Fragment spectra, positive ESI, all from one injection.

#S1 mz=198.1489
{(67.054,10)[C5H7+] (69.070,3) (79.054,9)[C6H7+] (81.070,9)[C6H9+] (84.081,4)[C5H10N+] (85.065,22)[C5H9O+] (93.070,22)[C7H9+] (95.086,13)[C7H11+] (99.044,4) (107.086,17)[C8H11+ (C3H9NO2 lost)] (109.102,6)[C8H13+ (C3H7NO2 lost)] (114.055,4) (121.101,5)[C9H13+ (C2H7NO2 lost)] (125.060,4)[C7H9O2+ (C4H11N lost)] (135.117,100)[C10H15+ (CH5NO2 lost)] (136.022,24) (138.100,5) (138.128,4)[C9H16N+ (C2H4O2 lost)] (139.076,4) (140.073,26) (142.050,4) (145.101,5)[C11H13+ (2 H2O + NH3 lost)] (151.009,12) (152.107,4) (152.115,4) (152.144,5)[C10H18N+ (CH2O2 lost)] (153.128,6)[C10H17O+ (CH3NO lost)] (163.112,8)[C11H15O+ (H2O + NH3 lost)] (166.050,5) (179.994,34) (180.064,6) (180.111,11) (180.139,8)[C11H18NO+ (H2O lost)] (181.067,26) (181.123,6)[C11H17O2+ (NH3 lost)] (198.149,64)[precursor]}
The ion is C11H20NO2+. Estimated probability 0.98. It comes off at 869 s.

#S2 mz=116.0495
{(56.050,1) (60.045,1) (70.065,3) (71.049,3) (74.060,1) (79.054,1) (84.045,2) (88.039,1) (88.076,5) (89.039,30)[C7H5+ (HCN lost)] (98.060,1) (116.050,100)[precursor]}
The ion is C8H6N+. Estimated probability 0.97. It comes off at 871 s.

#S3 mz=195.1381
{(69.034,2) (69.070,2) (85.065,5)[C5H9O+] (93.070,5)[C7H9+] (95.086,3) (107.086,8)[C8H11+ (C4H8O2 lost)] (109.101,5)[C8H13+ (C4H6O2 lost)] (111.081,8)[C7H11O+ (C5H8O lost)] (119.086,4)[C9H11+ (C3H8O2 lost)] (121.101,35)[C9H13+ (C3H6O2 lost)] (135.081,5)[C9H11O+ (C3H8O lost)] (135.117,19)[C10H15+ (C2H4O2 lost)] (137.096,100)[C9H13O+ (C3H6O lost)] (138.066,9) (149.096,6)[C10H13O+ (C2H6O lost)] (149.133,13)[C11H17+ (CH2O2 lost)] (153.091,4)[C9H13O2+ (C3H6 lost)] (153.128,3) (159.117,5)[C12H15+ (2 H2O lost)] (163.039,3) (163.061,6) (177.091,4) (177.128,28)[C12H17O+ (H2O lost)] (181.071,18) (195.138,57)[precursor]}
The ion is C12H19O2+. Estimated probability 1.00. It comes off at 875 s.

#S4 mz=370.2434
{(59.049,26)[C3H7O+] (74.097,9) (79.094,3) (89.060,18)[C4H9O2+] (97.860,3) (103.039,100)[C4H7O3+] (103.075,4) (109.065,3) (117.055,24)[C5H9O3+] (117.091,5)[C6H13O2+] (118.906,3) (123.080,5)[C8H11O+] (131.070,5)[C6H11O3+] (133.086,25)[C6H13O3+] (141.091,8)[C8H13O2+] (151.076,3) (186.064,3) (256.015,5) (263.227,3) (289.144,6) (307.154,6) (317.140,6) (335.149,10) (352.118,4) (352.155,5) (353.160,4)}
Likely formula C16H32O8 ([M+NH4]+, ion C16H36NO8+). Likely class: Carboxylic acids and derivatives. Estimated probability 0.92. It comes off at 875 s.

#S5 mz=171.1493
{(55.054,2) (56.050,2) (57.070,2) (69.070,2) (72.045,15)[C3H6NO+ (C6H13N lost)] (73.029,1) (83.086,7)[C6H11+ (C3H8N2O lost)] (89.071,32)[C3H9N2O+ (C6H10 lost)] (93.070,2) (95.086,1) (100.112,59)[C6H14N+ (C3H5NO lost)] (107.086,2) (109.101,4)[C8H13+ (CH6N2O lost)] (111.044,1) (111.081,4)[C7H11O+ (C2H8N2 lost)] (125.096,4)[C8H13O+ (CH6N2 lost)] (126.091,30)[C7H12NO+ (C2H7N lost)] (128.062,2) (129.070,3) (139.039,1) (139.076,1) (143.002,2) (143.086,12) (153.091,2) (154.123,20)[C9H16NO+ (NH3 lost)] (156.094,9) (157.018,16) (171.149,100)[precursor]}
Likely formula C9H18N2O ([M+H]+, ion C9H19N2O+). Estimated probability 0.96. It comes off at 882 s.
Structure candidates for C9H18N2O [M+H]+, most likely first: 3-Cyclohexyl-1,1-dimethylurea, CN(C)C(=O)NC1CCCCC1 5% | 1-Cyclohexyl-3-ethylurea, CCNC(=O)NC1CCCCC1 5% | not listed 90%

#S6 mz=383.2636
{(55.055,4) (57.034,80)[C3H5O+] (59.049,100)[C3H7O+] (69.070,6)[C5H9+] (71.049,3) (73.029,25)[C3H5O2+] (73.065,7)[C4H9O+] (75.044,62)[C3H7O2+] (83.049,2) (85.065,5)[C5H9O+] (87.044,6)[C4H7O2+] (89.060,50)[C4H9O2+] (91.039,5)[C3H7O3+] (97.065,13)[C6H9O+] (99.044,3) (99.081,15)[C6H11O+] (103.076,2) (107.086,2) (109.065,3) (111.081,2) (113.060,16)[C6H9O2+] (115.076,44)[C6H11O2+] (117.091,15)[C6H13O2+] (121.101,2) (131.070,3) (133.086,91)[C6H13O3+] (135.081,2) (137.097,3) (147.081,3) (149.097,3) (163.076,2) (173.118,12)[C9H17O3+] (191.128,6)[C9H19O4+] (337.145,4) (337.181,4) (365.138,3)}
Likely formula C18H38O8 ([M+H]+, ion C18H39O8+). Estimated probability 0.83. It comes off at 883 s.

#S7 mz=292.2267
{(55.018,22)[C3H3O+] (67.054,13)[C5H7+] (69.070,16)[C5H9+] (79.054,8)[C6H7+] (81.070,19)[C6H9+] (91.054,10)[C7H7+] (93.070,14)[C7H9+] (95.049,10)[C6H7O+] (95.086,19)[C7H11+] (97.065,100)[C6H9O+] (105.070,10)[C8H9+] (107.086,13)[C8H11+] (109.101,13)[C8H13+] (119.086,15)[C9H11+] (121.101,13)[C9H13+] (123.081,16)[C8H11O+] (131.086,9)[C10H11+] (133.101,17)[C10H13+] (135.080,11)[C9H11O+] (135.117,12)[C10H15+] (137.096,13)[C9H13O+] (145.101,18)[C11H13+] (147.117,9)[C11H15+] (149.096,26)[C10H13O+] (151.076,13)[C9H11O2+] (151.112,25)[C10H15O+] (159.117,17)[C12H15+] (161.133,9)[C12H17+] (163.112,26)[C11H15O+] (173.133,13)[C13H17+] (177.128,18)[C12H17O+] (179.143,8)[C12H19O+] (247.206,10)[C17H27O+ (CH3NO lost)] (257.189,12)[C18H25O+ (H2O + NH3 lost)] (275.201,51)[C18H27O2+ (NH3 lost)] (292.227,99)[precursor]}
The ion is C18H30NO2+. Estimated probability 1.00. It comes off at 884 s.

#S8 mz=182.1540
{(55.054,7)[C4H7+] (57.034,4)[C3H5O+] (67.054,12)[C5H7+] (69.070,13)[C5H9+] (70.065,3)[C4H8N+] (81.070,47)[C6H9+] (83.049,4)[C5H7O+ (C6H13N lost)] (83.086,10)[C6H11+ (C5H9NO lost)] (84.081,6)[C5H10N+ (C6H10O lost)] (86.060,5)[C4H8NO+ (C7H12 lost)] (91.054,5)[C7H7+ (C4H13NO lost)] (93.070,7)[C7H9+ (C4H11NO lost)] (95.086,10)[C7H11+ (C4H9NO lost)] (97.065,6)[C6H9O+ (C5H11N lost)] (100.076,9)[C5H10NO+ (C6H10 lost)] (100.112,3)[C6H14N+ (C5H6O lost)] (105.070,13)[C8H9+ (C3H11NO lost)] (107.086,11)[C8H11+ (C3H9NO lost)] (109.065,5)[C7H9O+ (C4H11N lost)] (112.076,5)[C6H10NO+ (C5H10 lost)] (114.092,11)[C6H12NO+ (C5H8 lost)] (119.086,11)[C9H11+ (C2H9NO lost)] (121.101,20)[C9H13+ (C2H7NO lost)] (122.105,5) (123.081,6)[C8H11O+ (C3H9N lost)] (123.117,61)[C9H15+ (C2H5NO lost)] (126.091,9)[C7H12NO+ (C4H8 lost)] (137.133,5)[C10H17+ (CH3NO lost)] (140.107,5)[C8H14NO+ (C3H6 lost)] (147.117,74)[C11H15+ (H2O + NH3 lost)] (150.027,7) (164.043,5) (164.071,26) (164.144,4)[C11H18N+ (H2O lost)] (165.128,60)[C11H17O+ (NH3 lost)] (182.154,100)[precursor]}
The ion is C11H20NO+. Estimated probability 0.99. It comes off at 885 s.

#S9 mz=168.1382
{(55.054,4)[C4H7+] (57.034,3)[C3H5O+] (67.054,21)[C5H7+] (69.034,6)[C4H5O+ (C6H13N lost)] (69.070,13)[C5H9+ (C5H9NO lost)] (70.065,6)[C4H8N+ (C6H10O lost)] (81.070,16)[C6H9+ (C4H9NO lost)] (83.049,8)[C5H7O+ (C5H11N lost)] (83.086,3)[C6H11+ (C4H7NO lost)] (84.081,5)[C5H10N+ (C5H8O lost)] (86.060,5) (91.054,7)[C7H7+ (C3H11NO lost)] (93.070,11)[C7H9+ (C3H9NO lost)] (95.049,3)[C6H7O+ (C4H11N lost)] (95.086,2)[C7H11+ (C3H7NO lost)] (98.060,3)[C5H8NO+ (C5H10 lost)] (100.076,10)[C5H10NO+ (C5H8 lost)] (105.070,9)[C8H9+ (C2H9NO lost)] (107.086,28)[C8H11+ (C2H7NO lost)] (109.065,5)[C7H9O+ (C3H9N lost)] (109.101,100)[C8H13+ (C2H5NO lost)] (112.076,7)[C6H10NO+ (C4H8 lost)] (114.091,5) (123.117,19)[C9H15+ (CH3NO lost)] (126.091,7)[C7H12NO+ (C3H6 lost)] (126.128,6) (133.101,61)[C10H13+ (H2O + NH3 lost)] (150.128,3)[C10H16N+ (H2O lost)] (151.112,63)[C10H15O+ (NH3 lost)] (168.138,97)[precursor]}
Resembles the [M+H-H2O]+ spectrum of 3-hydroxy-4-decenoic acid (CCCCCC=CC(O)CC(=O)O, m/z 169.1223); the precursor differs by +HN -O. (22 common, 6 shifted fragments) Ion formula C10H18NO+. Suggests O replaced by NH (such as acid to amide). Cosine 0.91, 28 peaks. It comes off at 888 s.

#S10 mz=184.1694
{(55.054,4)[C4H7+] (56.050,2) (67.054,3) (69.070,4)[C5H9+] (81.070,5)[C6H9+] (83.086,6)[C6H11+] (97.101,3) (107.086,2) (121.101,3) (123.117,2) (138.128,2) (140.144,28)[C9H18N+ (C2H4O lost)] (149.096,3) (152.017,4) (156.175,89)[C10H22N+ (CO lost)] (166.123,8) (166.160,2) (184.170,100)[precursor]}
The ion is C11H22NO+. Estimated probability 0.99. It comes off at 893 s.

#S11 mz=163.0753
{(69.034,2) (79.054,3) (81.070,2) (91.054,3) (93.070,7)[C7H9+ (C3H2O2 lost)] (95.086,2) (105.034,3) (105.070,3) (107.049,2) (107.086,16)[C8H11+ (C2O2 lost)] (117.070,29)[C9H9+ (CH2O2 lost)] (119.086,5)[C9H11+ (CO2 lost)] (121.065,7)[C8H9O+ (C2H2O lost)] (121.101,14) (133.029,6)[C8H5O2+ (C2H6 lost)] (135.044,5)[C8H7O2+ (C2H4 lost)] (135.081,14)[C9H11O+ (CO lost)] (135.117,10) (145.065,100)[C10H9O+ (H2O lost)] (145.101,15) (163.075,80)[precursor]}
The ion is C10H11O2+. Estimated probability 1.00. It comes off at 893 s.

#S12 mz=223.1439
{(55.054,2)[C4H7+] (83.086,7)[C6H11+] (95.086,1) (96.044,2)[C5H6NO+] (97.065,1) (98.060,17)[C5H8NO+] (107.086,1)[C8H11+] (109.065,1) (109.101,1)[C8H13+] (113.060,1) (119.086,1) (121.065,1) (121.101,1)[C9H13+] (123.081,1) (126.091,22)[C7H12NO+ (C5H7NO lost)] (133.101,1) (135.080,1) (135.117,1)[C10H15+ (C2H4N2O2 lost)] (136.076,2)[C8H10NO+ (C4H9NO lost)] (137.096,1) (145.101,1) (149.060,1)[C9H9O2+ (C3H10N2 lost)] (149.096,1)[C10H13O+ (C2H6N2O lost)] (149.133,1) (150.091,8)[C9H12NO+ (C3H7NO lost)] (159.117,1) (163.112,2)[C11H15O+ (CH4N2O lost)] (165.091,1) (167.070,1) (177.091,1) (177.128,4) (178.123,7)[C11H16NO+ (CH3NO lost)] (205.122,2) (205.134,2)[C12H17N2O+ (H2O lost)] (206.118,2)[C12H16NO2+ (NH3 lost)] (223.144,100)[precursor]}
The ion is C12H19N2O2+. Estimated probability 0.98. It comes off at 895 s.

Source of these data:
Mass spectrometer: Q Exactive HF
Setting: river, Luxembourg monitoring
Method: LC-HRMS Q Exactive HF, positive mode
Material: river surface water
Extract: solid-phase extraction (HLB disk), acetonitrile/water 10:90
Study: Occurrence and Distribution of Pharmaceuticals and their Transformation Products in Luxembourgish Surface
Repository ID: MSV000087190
